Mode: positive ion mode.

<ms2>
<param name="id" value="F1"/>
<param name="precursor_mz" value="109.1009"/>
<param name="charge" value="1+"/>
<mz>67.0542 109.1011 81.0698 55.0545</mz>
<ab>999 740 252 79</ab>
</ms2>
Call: The ion is C8H13+. Estimated probability 1.00. Retention 6.3 min.
Annotated peaks: 109.1011: C8H13+ (precursor); 81.0698: C6H9+; 67.0542: C5H7+; 55.0545: C4H7+

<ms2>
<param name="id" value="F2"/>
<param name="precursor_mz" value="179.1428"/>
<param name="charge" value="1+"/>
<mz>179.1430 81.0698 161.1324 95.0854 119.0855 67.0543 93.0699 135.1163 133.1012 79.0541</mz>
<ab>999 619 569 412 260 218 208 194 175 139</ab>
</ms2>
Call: The ion is C12H19O+. Estimated probability 1.00. Retention 6.4 min.
Annotated peaks: 179.1430: C12H19O+ (precursor); 161.1324: C12H17+; 135.1163: C10H15+; 133.1012: C10H13+; 119.0855: C9H11+; 95.0854: C7H11+; 93.0699: C7H9+; 81.0698: C6H9+; 79.0541: C6H7+; 67.0543: C5H7+

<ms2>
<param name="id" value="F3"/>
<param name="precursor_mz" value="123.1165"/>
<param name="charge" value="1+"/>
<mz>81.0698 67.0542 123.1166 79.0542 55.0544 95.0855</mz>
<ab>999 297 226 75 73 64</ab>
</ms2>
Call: The ion is C9H15+. Estimated probability 1.00. Retention 6.4 min.
Annotated peaks: 123.1166: C9H15+ (precursor); 95.0855: C7H11+; 81.0698: C6H9+; 79.0542: C6H7+; 67.0542: C5H7+; 55.0544: C4H7+

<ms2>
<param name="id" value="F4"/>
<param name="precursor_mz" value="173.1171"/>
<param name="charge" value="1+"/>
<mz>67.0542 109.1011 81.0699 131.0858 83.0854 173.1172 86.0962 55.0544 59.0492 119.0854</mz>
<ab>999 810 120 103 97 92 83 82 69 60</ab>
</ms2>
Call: Likely formula C9H16O3 ([M+H]+, ion C9H17O3+). Estimated probability 0.97. Retention 6.4 min.
Candidates for C9H16O3 [M+H]+, with the chance of each: FA 9:1+1O, O=CCCCCCCCC(=O)O 14%; something else 86%
Annotated peaks: 173.1172: C9H17O3+ (precursor); 119.0854: C9H11+; 109.1011: C8H13+; 83.0854: C6H11+; 81.0699: C6H9+; 67.0542: C5H7+; 59.0492: C3H7O+; 55.0544: C4H7+

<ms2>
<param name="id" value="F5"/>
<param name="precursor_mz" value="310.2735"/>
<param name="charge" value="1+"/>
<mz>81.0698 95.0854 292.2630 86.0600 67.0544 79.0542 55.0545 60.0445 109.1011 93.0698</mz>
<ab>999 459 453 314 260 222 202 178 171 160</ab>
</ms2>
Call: The ion is C19H36NO2+. Estimated probability 1.00. Retention 6.4 min.
Annotated peaks: 292.2630: C19H34NO+; 109.1011: C8H13+; 95.0854: C7H11+; 93.0698: C7H9+; 86.0600: C4H8NO+; 81.0698: C6H9+; 79.0542: C6H7+; 67.0544: C5H7+; 60.0445: C2H6NO+; 55.0545: C4H7+

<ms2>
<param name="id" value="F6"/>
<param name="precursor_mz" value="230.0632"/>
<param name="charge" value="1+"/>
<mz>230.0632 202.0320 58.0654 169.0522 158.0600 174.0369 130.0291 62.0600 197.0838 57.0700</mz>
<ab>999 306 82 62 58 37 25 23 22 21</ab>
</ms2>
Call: Tentative composition C13H12NOS+. Estimated probability 0.90. Retention 6.4 min.
Annotated peaks: 230.0632: C13H12NOS+ (precursor); 202.0320: C11H8NOS+; 174.0369: C10H8NS+; 169.0522: C11H7NO+•; 158.0600: C10H8NO+

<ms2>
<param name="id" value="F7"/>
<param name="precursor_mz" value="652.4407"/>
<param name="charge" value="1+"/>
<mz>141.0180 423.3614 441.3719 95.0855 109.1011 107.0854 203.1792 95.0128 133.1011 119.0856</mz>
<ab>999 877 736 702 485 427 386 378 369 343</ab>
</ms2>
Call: Likely formula C36H58O9 ([M+NH4]+, ion C36H62NO9+). Estimated probability 0.94. Retention 6.5 min.
Annotated peaks: 441.3719: C30H49O2+; 423.3614: C30H47O+; 203.1792: C15H23+; 141.0180: C6H5O4+; 133.1011: C10H13+; 119.0856: C9H11+; 109.1011: C8H13+; 107.0854: C8H11+; 95.0855: C7H11+; 95.0128: C5H3O2+

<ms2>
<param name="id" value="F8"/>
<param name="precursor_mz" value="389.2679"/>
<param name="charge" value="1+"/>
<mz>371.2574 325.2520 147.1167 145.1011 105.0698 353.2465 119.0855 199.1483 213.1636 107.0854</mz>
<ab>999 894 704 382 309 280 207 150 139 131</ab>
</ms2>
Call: The ion is C24H37O4+. Estimated probability 1.00. Retention 6.5 min.
Annotated peaks: 371.2574: C24H35O3+; 353.2465: C24H33O2+; 325.2520: C23H33O+; 213.1636: C16H21+; 199.1483: C15H19+; 147.1167: C11H15+; 145.1011: C11H13+; 119.0855: C9H11+; 107.0854: C8H11+; 105.0698: C8H9+

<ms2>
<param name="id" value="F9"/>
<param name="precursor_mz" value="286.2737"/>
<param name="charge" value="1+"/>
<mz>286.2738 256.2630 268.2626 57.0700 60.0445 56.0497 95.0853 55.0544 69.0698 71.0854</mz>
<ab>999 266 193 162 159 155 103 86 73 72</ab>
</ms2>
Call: The ion is C17H36NO2+. Estimated probability 1.00. Retention 6.5 min.
Annotated peaks: 286.2738: C17H36NO2+ (precursor); 268.2626: C17H34NO+; 256.2630: C16H34NO+; 95.0853: C7H11+; 71.0854: C5H11+; 69.0698: C5H9+; 60.0445: C2H6NO+; 57.0700: C4H9+; 56.0497: C3H6N+; 55.0544: C4H7+

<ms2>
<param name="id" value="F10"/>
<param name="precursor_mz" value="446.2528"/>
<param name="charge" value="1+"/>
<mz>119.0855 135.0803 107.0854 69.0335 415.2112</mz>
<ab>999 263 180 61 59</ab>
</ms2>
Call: Likely formula C25H32O6 ([M+NH4]+, ion C25H36NO6+). Estimated probability 0.90. Retention 6.6 min.
Candidates for C25H32O6 [M+NH4]+, with the chance of each: Cc1ccc(C2OC(C(O)CO)C3OC(c4ccc(C)c(C)c4)OC(C)C3O2)cc1C 13%; Cc1ccc(C2OC3COC(c4ccc(C(C)C)cc4)OC3C(C(O)CO)O2)cc1C 9%; Cc1ccc(C2OCC3OC(c4ccc(C(C)C)cc4)OC(C(O)CO)C3O2)cc1C 5%; something else 73%
Annotated peaks: 415.2112: C24H31O6+; 135.0803: C9H11O+; 119.0855: C9H11+; 107.0854: C8H11+; 69.0335: C4H5O+

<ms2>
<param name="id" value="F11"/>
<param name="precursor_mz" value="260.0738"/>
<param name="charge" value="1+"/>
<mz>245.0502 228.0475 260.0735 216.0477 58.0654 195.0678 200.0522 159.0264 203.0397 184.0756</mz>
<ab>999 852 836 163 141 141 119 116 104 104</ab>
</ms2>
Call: Likely formula C14H13NO2S ([M+H]+, ion C14H14NO2S+). Estimated probability 0.97. Retention 6.7 min.
Candidates for C14H13NO2S [M+H]+, with the chance of each: COC(=O)C1=CSC(C)c2c1[nH]c1ccccc21 7%; 3,7-dimethoxy-10H-phenothiazine, COc1ccc2c(c1)Sc1cc(OC)ccc1N2 6%; something else 87%
Annotated peaks: 260.0735: C14H14NO2S+ (precursor); 245.0502: C13H11NO2S+•; 228.0475: C13H10NOS+; 216.0477: C12H10NOS+; 203.0397: C11H9NOS+•; 200.0522: C12H10NS+; 195.0678: C13H9NO+•; 184.0756: C12H10NO+; 159.0264: C10H7S+; 58.0654: C3H8N+

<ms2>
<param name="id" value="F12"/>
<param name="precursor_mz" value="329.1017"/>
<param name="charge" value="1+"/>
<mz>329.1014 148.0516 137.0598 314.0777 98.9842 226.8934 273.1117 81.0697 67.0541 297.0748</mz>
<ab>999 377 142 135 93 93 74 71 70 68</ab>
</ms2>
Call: Likely formula C18H16O6 ([M+H]+, ion C18H17O6+). Estimated probability 0.98. Retention 6.8 min.
Annotated peaks: 329.1014: C18H17O6+ (precursor); 314.0777: C17H14O6+•; 297.0748: C17H13O5+; 273.1117: C16H17O4+; 148.0516: C9H8O2+•; 137.0598: C8H9O2+; 81.0697: C6H9+; 67.0541: C5H7+

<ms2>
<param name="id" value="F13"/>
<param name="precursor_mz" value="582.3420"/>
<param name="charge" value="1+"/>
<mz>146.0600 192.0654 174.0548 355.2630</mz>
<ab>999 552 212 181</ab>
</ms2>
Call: Likely formula C34H47NO7 ([M+H]+, ion C34H48NO7+). Estimated probability 0.98. Retention 6.8 min.
Candidates for C34H47NO7 [M+H]+, with the chance of each: CC(CCC(=O)O)C1CCC2C3C(O)CC4CC(OC(=O)CC5C(=O)Nc6ccccc65)CCC4(C)C3CC(O)C12C (in silico) 17%; something else 83%
Annotated peaks: 355.2630: C24H35O2+; 192.0654: C10H10NO3+; 174.0548: C10H8NO2+; 146.0600: C9H8NO+

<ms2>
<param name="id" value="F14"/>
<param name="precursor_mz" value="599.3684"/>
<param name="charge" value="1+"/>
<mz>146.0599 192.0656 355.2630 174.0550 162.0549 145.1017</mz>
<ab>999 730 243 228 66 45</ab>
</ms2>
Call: Likely formula C34H47NO7 ([M+NH4]+, ion C34H51N2O7+). Class: Steroids and steroid derivatives. Estimated probability 0.96. Retention 6.9 min.
Candidates for C34H47NO7 [M+NH4]+, with the chance of each: CC(CCC(=O)O)C1CCC2C3C(O)CC4CC(OC(=O)CC5C(=O)Nc6ccccc65)CCC4(C)C3CC(O)C12C (in silico) 15%; something else 85%
Annotated peaks: 355.2630: C24H35O2+; 192.0656: C10H10NO3+; 174.0550: C10H8NO2+; 162.0549: C9H8NO2+; 146.0599: C9H8NO+; 145.1017: C11H13+

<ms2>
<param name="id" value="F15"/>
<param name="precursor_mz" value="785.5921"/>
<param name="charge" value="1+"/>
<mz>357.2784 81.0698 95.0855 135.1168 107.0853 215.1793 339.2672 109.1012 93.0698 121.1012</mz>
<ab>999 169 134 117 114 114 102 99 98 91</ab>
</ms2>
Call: The ion is C48H81O8+. Estimated probability 1.00. Retention 6.9 min.
Candidates for C24H40O4 [2M+H]+, with the chance of each: Deoxycholic acid, CC(CCC(=O)O)C1CCC2C3CCC4CC(O)CCC4(C)C3CC(O)C12C 30%; ChenoDeoxyCholic acid, CC(CCC(=O)O)C1CCC2C3C(O)CC4CC(O)CCC4(C)C3CCC12C 4%; something else 66%
Annotated peaks: 357.2784: C24H37O2+; 339.2672: C24H35O+; 215.1793: C16H23+; 135.1168: C10H15+; 121.1012: C9H13+; 109.1012: C8H13+; 107.0853: C8H11+; 95.0855: C7H11+; 93.0698: C7H9+; 81.0698: C6H9+

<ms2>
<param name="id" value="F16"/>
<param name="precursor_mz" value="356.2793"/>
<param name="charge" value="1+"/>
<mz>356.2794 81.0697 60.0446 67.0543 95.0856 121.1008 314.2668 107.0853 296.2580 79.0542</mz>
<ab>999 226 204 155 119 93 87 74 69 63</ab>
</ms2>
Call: The ion is C20H38NO4+. Estimated probability 1.00. Retention 6.9 min.
Annotated peaks: 356.2794: C20H38NO4+ (precursor); 296.2580: C18H34NO2+; 121.1008: C9H13+; 107.0853: C8H11+; 95.0856: C7H11+; 81.0697: C6H9+; 79.0542: C6H7+; 67.0543: C5H7+; 60.0446: C2H6NO+

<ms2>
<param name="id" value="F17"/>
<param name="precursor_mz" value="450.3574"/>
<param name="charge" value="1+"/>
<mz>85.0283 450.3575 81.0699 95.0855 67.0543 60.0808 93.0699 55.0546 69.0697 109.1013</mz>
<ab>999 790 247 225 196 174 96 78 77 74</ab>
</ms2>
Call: The ion is C27H48NO4+. Class: Fatty Acyls. Estimated probability 1.00. Retention 7.0 min.
Annotated peaks: 450.3575: C27H48NO4+ (precursor); 109.1013: C8H13+; 95.0855: C7H11+; 93.0699: C7H9+; 85.0283: C4H5O2+; 81.0699: C6H9+; 69.0697: C5H9+; 67.0543: C5H7+; 60.0808: C3H10N+; 55.0546: C4H7+

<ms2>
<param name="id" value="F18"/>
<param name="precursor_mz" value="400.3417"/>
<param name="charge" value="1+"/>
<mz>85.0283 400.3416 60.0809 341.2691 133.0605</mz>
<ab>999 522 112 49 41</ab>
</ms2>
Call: The ion is C23H46NO4+. Estimated probability 1.00. Retention 7.0 min.
Annotated peaks: 400.3416: C23H46NO4+ (precursor); 341.2691: C20H37O4+; 85.0283: C4H5O2+; 60.0809: C3H10N+

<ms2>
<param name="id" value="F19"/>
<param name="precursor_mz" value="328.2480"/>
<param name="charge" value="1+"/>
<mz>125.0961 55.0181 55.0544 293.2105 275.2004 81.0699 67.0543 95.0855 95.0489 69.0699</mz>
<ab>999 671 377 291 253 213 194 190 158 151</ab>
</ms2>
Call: The ion is C18H34NO4+. Estimated probability 1.00. Retention 7.1 min.
Annotated peaks: 293.2105: C18H29O3+; 275.2004: C18H27O2+; 125.0961: C8H13O+; 95.0855: C7H11+; 95.0489: C6H7O+; 81.0699: C6H9+; 69.0699: C5H9+; 67.0543: C5H7+; 55.0544: C4H7+; 55.0181: C3H3O+

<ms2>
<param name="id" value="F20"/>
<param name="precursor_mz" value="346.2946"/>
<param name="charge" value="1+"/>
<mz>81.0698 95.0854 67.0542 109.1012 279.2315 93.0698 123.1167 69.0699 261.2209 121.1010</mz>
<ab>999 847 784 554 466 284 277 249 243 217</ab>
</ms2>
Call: Likely formula C19H36O4 ([M+NH4]+, ion C19H40NO4+). Estimated probability 0.94. Retention 7.1 min.
Annotated peaks: 279.2315: C18H31O2+; 261.2209: C18H29O+; 123.1167: C9H15+; 121.1010: C9H13+; 109.1012: C8H13+; 95.0854: C7H11+; 93.0698: C7H9+; 81.0698: C6H9+; 69.0699: C5H9+; 67.0542: C5H7+

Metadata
Sample origin: Mus musculus
Mass spectrometer: Q Exactive
Genotype: heterozygous Baat knockout
Material: feces
Extract: 70% methanol
Study: BAAT knockout mouse metabolome
Accession: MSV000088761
